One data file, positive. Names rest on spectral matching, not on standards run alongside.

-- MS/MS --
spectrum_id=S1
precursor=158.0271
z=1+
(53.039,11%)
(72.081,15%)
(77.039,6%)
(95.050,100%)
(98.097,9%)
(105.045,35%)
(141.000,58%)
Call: [M+H]+ of Benzenesulfonamide (C6H7NO2S); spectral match. N=S(=O)(O)c1ccccc1. tR 2.7 min. Collision energy 35.
Fragment ions: 53.039 = C4H5+; 77.039 = C6H5+ phenyl; 95.050 = C6H7O+; 141.000 = C6H5O2S+

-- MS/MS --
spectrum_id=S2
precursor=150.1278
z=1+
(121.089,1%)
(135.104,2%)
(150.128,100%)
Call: Composition C10H16N+; not identified further. Confidence 1.00. tR 2.7 min. Collision energy 35.
Fragment ions: 121.089 = C8H11N+•; 135.104 = C9H13N+•; 150.128 = C10H16N+ (precursor)

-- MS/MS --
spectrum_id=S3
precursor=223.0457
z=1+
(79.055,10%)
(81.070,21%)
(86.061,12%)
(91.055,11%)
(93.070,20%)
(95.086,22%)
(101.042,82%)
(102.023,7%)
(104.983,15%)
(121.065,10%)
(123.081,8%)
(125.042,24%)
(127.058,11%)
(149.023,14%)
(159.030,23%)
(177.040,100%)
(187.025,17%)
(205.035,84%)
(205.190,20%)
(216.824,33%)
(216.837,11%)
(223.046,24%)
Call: C8H15O3S2+; most likely C8H14O3S2 as [M+H]+. No structure assigned. Confidence 0.96. tR 2.7 min. Collision energy 35.
Structure candidates for C8H14O3S2 [M+H]+, most likely first: O=C(O)C(O)CCCC1CCSS1 (in silico), p=0.16; 5-(1-oxodithiolan-3-yl)pentanoic acid, O=C(O)CCCCC1CC[S+]([O-])S1, p=0.07; 2-(dithiolan-4-yl)-2-hydroxypentanoic acid, CCCC(O)(C(=O)O)C1CSSC1, p=0.03; 5-(2-oxodithiolan-3-yl)pentanoic acid, O=C(O)CCCCC1CCS[S+]1[O-], p=0.03; 5-(5-hydroxydithiolan-3-yl)pentanoic acid, O=C(O)CCCCC1CC(O)SS1, p=0.03; not listed, p=0.68
Fragment ions: 79.055 = C6H7+; 81.070 = C6H9+; 91.055 = C7H7+; 93.070 = C7H9+; 95.086 = C7H11+; 101.042 = C5H9S+; 104.983 = C3H5S2+; 121.065 = C8H9O+; 123.081 = C8H11O+; 125.042 = C7H9S+; 127.058 = C7H11S+; 159.030 = C7H11S2+; 177.040 = C7H13OS2+; 187.025 = C8H11OS2+; 205.035 = C8H13O2S2+; 223.046 = C8H15O3S2+ (precursor)

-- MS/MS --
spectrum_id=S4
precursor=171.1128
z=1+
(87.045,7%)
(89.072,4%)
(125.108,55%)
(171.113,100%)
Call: C8H15N2O2+; most likely C8H14N2O2 as [M+H]+. No structure assigned. Confidence 0.85. tR 2.8 min. Collision energy 35.
Fragment ions: 87.045 = C4H7O2+; 89.072 = C3H9N2O+; 125.108 = C7H13N2+; 171.113 = C8H15N2O2+ (precursor)

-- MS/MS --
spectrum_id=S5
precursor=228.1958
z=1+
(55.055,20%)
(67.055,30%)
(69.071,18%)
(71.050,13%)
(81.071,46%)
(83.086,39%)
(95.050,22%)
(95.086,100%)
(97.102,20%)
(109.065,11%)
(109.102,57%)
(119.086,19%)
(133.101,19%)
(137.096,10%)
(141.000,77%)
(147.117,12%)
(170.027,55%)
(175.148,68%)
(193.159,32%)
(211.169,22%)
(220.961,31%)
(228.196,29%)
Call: Composition C13H26NO2+; not identified further. Confidence 1.00. tR 2.8 min. Collision energy 35.
Fragment ions: 55.055 = C4H7+; 67.055 = C5H7+; 69.071 = C5H9+; 71.050 = C4H7O+; 81.071 = C6H9+; 83.086 = C6H11+; 95.050 = C6H7O+; 95.086 = C7H11+; 97.102 = C7H13+; 109.065 = C7H9O+; 109.102 = C8H13+; 119.086 = C9H11+; 133.101 = C10H13+; 147.117 = C11H15+; 175.148 = C13H19+; 193.159 = C13H21O+; 211.169 = C13H23O2+; 228.196 = C13H26NO2+ (precursor)

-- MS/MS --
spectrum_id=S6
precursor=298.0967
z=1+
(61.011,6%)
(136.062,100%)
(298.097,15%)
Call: Neutral formula C11H15N5O3S ([M+H]+); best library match 5'-methylthioadenosine, SMILES CSCC1OC(n2cnc3c(N)ncnc32)C(O)C1O. Compound class: Nucleosides, nucleotides, and analogues > 5-deoxyribonucleosides. tR 2.8 min. Collision energy 35.
Fragment ions: 61.011 = C2H5S+; 136.062 = C5H6N5+ protonated adenine; 298.097 = C11H16N5O3S+ (precursor)

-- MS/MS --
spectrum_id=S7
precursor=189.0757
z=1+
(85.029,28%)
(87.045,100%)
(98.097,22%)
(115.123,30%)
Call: Composition C8H13O5+; not identified further. Confidence 0.94. tR 2.8 min. Collision energy 35.
Structure candidates for C8H12O5 [M+H]+, most likely first: 4-(3-oxobutanoyloxy)butanoic acid, CC(=O)CC(=O)OCCCC(=O)O (in silico), p=0.07; 2-acetyloxyethyl 3-oxobutanoate, CC(=O)CC(=O)OCCOC(C)=O, p=0.04; not listed, p=0.89
Fragment ions: 85.029 = C4H5O2+; 87.045 = C4H7O2+

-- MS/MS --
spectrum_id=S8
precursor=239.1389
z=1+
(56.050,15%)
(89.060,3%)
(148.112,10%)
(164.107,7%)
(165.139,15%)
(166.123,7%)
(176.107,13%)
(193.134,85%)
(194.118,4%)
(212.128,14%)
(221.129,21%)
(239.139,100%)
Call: Composition C12H19N2O3+; not identified further. Confidence 0.98. tR 2.8 min. Collision energy 35.
Fragment ions: 56.050 = C3H6N+; 148.112 = C10H14N+; 164.107 = C10H14NO+; 165.139 = C10H17N2+; 166.123 = C10H16NO+; 176.107 = C11H14NO+; 193.134 = C11H17N2O+; 194.118 = C11H16NO2+; 212.128 = C11H18NO3+; 221.129 = C12H17N2O2+; 239.139 = C12H19N2O3+ (precursor)

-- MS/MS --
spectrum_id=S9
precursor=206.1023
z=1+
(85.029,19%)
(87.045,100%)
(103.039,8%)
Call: Composition C8H16NO5+; not identified further. Confidence 0.99. tR 2.8 min. Collision energy 35.
Fragment ions: 85.029 = C4H5O2+; 87.045 = C4H7O2+; 103.039 = C4H7O3+

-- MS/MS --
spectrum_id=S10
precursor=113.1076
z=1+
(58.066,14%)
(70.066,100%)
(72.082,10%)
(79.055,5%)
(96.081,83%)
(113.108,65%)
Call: C6H13N2+; most likely C6H12N2 as [M+H]+. No structure assigned. Confidence 0.96. tR 2.8 min. Collision energy 35.
Fragment ions: 58.066 = C3H8N+; 70.066 = C4H8N+; 72.082 = C4H10N+; 96.081 = C6H10N+; 113.108 = C6H13N2+ (precursor)

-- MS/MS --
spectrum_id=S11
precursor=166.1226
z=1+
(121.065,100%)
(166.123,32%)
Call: Composition C10H16NO+; not identified further. Confidence 1.00. tR 2.8 min. Collision energy 35.
Fragment ions: 121.065 = C8H9O+; 166.123 = C10H16NO+ (precursor)

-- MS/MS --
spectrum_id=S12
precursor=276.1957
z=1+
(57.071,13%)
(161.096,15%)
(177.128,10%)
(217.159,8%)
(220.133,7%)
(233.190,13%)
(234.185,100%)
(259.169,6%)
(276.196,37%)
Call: Composition C17H26NO2+; not identified further. Confidence 0.93. tR 2.9 min. Collision energy 35.
Structure candidates for C17H25NO2 [M+H]+, most likely first: CC(C)(C)c1cc(C2CC(=O)N2)cc(C(C)(C)C)c1O (in silico), p=0.10; 3-(3,5-ditert-butyl-2-hydroxyphenyl)prop-2-enamide, CC(C)(C)c1cc(C=CC(N)=O)c(O)c(C(C)(C)C)c1, p=0.03; not listed, p=0.87
Fragment ions: 57.071 = C4H9+; 161.096 = C11H13O+; 177.128 = C12H17O+; 217.159 = C15H21O+; 220.133 = C13H18NO2+; 233.190 = C16H25O+; 234.185 = C15H24NO+; 259.169 = C17H23O2+; 276.196 = C17H26NO2+ (precursor)

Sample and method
Mass spectrometer: Q Exactive
Study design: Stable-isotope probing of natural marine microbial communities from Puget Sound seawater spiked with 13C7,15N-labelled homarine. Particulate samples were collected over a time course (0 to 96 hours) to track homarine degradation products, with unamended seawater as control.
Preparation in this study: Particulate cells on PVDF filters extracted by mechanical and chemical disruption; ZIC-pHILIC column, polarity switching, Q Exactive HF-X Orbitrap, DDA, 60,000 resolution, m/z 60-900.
Method: HILIC positive mode DDA
Material: standard mix of compounds in water
Run type: standard
Sample metadata: sample source: Standards
Dataset: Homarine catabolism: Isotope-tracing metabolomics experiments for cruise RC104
